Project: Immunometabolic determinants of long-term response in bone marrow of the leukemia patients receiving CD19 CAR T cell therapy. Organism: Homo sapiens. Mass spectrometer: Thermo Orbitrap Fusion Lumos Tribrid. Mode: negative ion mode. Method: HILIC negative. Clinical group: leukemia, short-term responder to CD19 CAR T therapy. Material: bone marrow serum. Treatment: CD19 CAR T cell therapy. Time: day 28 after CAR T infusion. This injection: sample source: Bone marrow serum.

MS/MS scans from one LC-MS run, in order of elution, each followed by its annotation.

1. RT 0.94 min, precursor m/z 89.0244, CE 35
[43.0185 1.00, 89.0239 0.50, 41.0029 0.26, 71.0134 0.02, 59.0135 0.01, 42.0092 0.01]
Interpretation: The ion is C3H5O3-.
Fragment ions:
  41.0029: C2HO-
  43.0185: C2H3O-
  89.0239: C3H5O3- (precursor)

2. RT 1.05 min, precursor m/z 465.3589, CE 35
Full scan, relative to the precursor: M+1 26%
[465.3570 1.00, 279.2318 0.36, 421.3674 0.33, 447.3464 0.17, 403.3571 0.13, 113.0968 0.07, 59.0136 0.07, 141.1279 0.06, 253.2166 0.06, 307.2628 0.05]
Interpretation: C28H49O5-; most likely C28H50O5 as [M-H]-. No structure assigned.
Fragment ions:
  59.0136: C2H3O2-
  113.0968: C7H13O-
  141.1279: C9H17O-
  253.2166: C16H29O2-
  279.2318: C18H31O2-
  307.2628: C20H35O2-
  403.3571: C27H47O2-
  421.3674: C27H49O3-
  447.3464: C28H47O4-
  465.3570: C28H49O5- (precursor)

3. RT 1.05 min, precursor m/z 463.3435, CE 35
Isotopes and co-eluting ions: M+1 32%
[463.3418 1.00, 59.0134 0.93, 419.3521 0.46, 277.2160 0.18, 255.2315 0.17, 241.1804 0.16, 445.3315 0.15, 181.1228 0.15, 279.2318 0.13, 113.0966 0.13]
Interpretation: Best ion formula, uncertain: C28H47O5-.
Fragment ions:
  59.0134: C2H3O2-
  113.0966: C7H13O-
  181.1228: C11H17O2-
  241.1804: C14H25O3-
  255.2315: C16H31O2-
  277.2160: C18H29O2-
  279.2318: C18H31O2-
  419.3521: C27H47O3-
  463.3418: C28H47O5- (precursor)
